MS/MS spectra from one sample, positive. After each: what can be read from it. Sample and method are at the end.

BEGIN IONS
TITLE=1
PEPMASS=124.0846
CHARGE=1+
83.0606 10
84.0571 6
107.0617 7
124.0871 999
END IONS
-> Composition C6H10N3+; not identified further. Confidence 0.92. RT = 10.4 min

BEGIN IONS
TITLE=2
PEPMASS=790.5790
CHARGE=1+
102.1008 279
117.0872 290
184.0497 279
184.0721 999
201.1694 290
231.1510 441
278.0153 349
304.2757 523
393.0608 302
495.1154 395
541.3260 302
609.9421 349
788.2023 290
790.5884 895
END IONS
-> Main product ions: 541.3260 C29H50O7P+, 184.0721 C5H15NO4P+. ether phosphatidylcholine; PC O-38:7; C46H80NO7P; [M+H]+. RT = 5.7 min

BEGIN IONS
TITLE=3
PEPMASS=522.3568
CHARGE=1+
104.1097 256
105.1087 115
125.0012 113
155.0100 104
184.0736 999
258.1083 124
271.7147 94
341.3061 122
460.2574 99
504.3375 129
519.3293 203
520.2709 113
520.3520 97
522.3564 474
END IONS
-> Main product ions: 341.3061 C21H41O3+, 258.1083 C8H21NO6P+, 184.0736 C5H15NO4P+. Composition C26H53NO7P+; not identified further. Likely class: Glycerophospholipids. Confidence 0.99. RT = 6.3 min

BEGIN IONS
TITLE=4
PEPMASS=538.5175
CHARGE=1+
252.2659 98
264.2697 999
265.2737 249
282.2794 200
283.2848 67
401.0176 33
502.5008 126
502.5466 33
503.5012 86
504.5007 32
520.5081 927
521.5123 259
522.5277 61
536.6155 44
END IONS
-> Assigned ions: 520.5081 C34H66NO2+, 282.2794 C18H36NO+, 264.2697 C18H34N+. Lipid: Cer 18:1;O2/16:0 (C34H67NO3, [M+H]+). Double-bond positions are not determined. RT = 9.8 min

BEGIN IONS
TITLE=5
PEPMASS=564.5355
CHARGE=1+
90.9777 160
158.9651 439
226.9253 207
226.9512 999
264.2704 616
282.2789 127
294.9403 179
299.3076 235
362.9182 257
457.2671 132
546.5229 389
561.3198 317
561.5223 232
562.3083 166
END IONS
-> [M+H]+ of Cer 18:1;O2/18:1, C36H69NO3 (rule-based lipid annotation). RT = 9.8 min

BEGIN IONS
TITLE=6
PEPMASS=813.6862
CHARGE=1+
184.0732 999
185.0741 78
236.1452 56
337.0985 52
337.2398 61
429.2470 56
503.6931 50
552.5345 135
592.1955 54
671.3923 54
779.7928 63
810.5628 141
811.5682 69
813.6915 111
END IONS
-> Fragment formulas: 552.5345 C35H70NO3+, 236.1452 C17H18N+, 184.0732 C5H15NO4P+. Lipid: SM 42:2;O2 (C47H93N2O6P, [M+H]+). Sum composition; the individual chains are not resolved. RT = 6.9 min

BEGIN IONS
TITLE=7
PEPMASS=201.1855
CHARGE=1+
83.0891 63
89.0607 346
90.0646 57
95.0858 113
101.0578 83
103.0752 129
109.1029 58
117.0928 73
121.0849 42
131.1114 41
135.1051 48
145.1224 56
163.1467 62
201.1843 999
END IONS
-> Assigned ions: 103.0752 C5H11O2+, 95.0858 C7H11+. Composition C12H25O2+; not identified further. Confidence 0.97. RT = 6.1 min.
Ranked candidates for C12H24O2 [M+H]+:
Dodecanoic acid, CCCCCCCCCCCC(=O)O (0.22)
Octyl butyrate, CCCCCCCCOC(=O)CCC (0.12)
Decyl acetate, CCCCCCCCCCOC(C)=O (0.12)
2-nonyl-1,3-dioxolane, CCCCCCCCCC1OCCO1 (0.04)
none of these (0.50)

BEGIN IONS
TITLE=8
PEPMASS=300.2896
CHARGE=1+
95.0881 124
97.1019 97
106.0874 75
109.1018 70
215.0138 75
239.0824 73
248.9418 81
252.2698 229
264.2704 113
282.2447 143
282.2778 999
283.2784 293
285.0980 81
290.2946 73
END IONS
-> Fragment formulas: 282.2778 C18H36NO+, 264.2704 C18H34N+, 252.2698 C17H34N+, 109.1018 C8H13+, 106.0874 C4H12NO2+, 97.1019 C7H13+. Composition C18H38NO2+; not identified further. Confidence 1.00. RT = 5.5 min

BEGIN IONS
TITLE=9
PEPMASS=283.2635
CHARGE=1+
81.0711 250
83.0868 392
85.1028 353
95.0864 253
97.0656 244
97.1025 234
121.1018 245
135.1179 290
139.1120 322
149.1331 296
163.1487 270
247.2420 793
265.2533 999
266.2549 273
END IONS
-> Fragment formulas: 265.2533 C18H33O+, 247.2420 C18H31+, 149.1331 C11H17+, 139.1120 C9H15O+, 135.1179 C10H15+, 83.0868 C6H11+. Composition C18H35O2+; not identified further. Confidence 1.00. RT = 6.4 min

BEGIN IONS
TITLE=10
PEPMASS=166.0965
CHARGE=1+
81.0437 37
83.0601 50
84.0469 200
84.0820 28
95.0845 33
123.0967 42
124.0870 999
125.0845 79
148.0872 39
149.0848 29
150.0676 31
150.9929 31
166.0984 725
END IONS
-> Assigned ions: 124.0870 C6H10N3+, 83.0601 C4H7N2+. C8H12N3O+; most likely C8H11N3O as [M+H]+. No structure assigned. Likely class: Organonitrogen compounds. Confidence 0.93. RT = 9.9 min.
Ranked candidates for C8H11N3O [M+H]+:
N-(4,6-dimethylpyrimidin-2-yl)acetamide, CC(=O)Nc1nc(C)cc(C)n1 (0.05)
N-(2,5-dimethylpyrimidin-4-yl)acetamide, CC(=O)Nc1nc(C)ncc1C (in silico) (0.05)
none of these (0.90)

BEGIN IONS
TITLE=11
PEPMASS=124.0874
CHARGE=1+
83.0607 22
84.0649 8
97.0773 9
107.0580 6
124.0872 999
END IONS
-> Fragment formulas: 97.0773 C5H9N2+, 83.0607 C4H7N2+. Composition C6H10N3+; not identified further. Confidence 1.00. RT = 10.1 min

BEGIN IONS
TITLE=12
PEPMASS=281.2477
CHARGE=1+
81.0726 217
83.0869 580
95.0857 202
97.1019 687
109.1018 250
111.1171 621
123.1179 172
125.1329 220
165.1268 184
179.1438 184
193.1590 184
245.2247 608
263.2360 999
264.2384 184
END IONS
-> C18H33O2+; most likely C18H32O2 as [M+H]+. No structure assigned. Likely class: Fatty Acyls. Confidence 0.83. RT = 6.0 min

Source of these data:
Species: Homo sapiens
Acquired on: impact
Run details: method: C18 reverse phase, ESI positive, Maxis Impact HD; material: feces; time: day 0; extract: ethanol-water (9:1); clinical group: healthy
Title: Malawi Legume Study
Tags: Stool, metabolomics
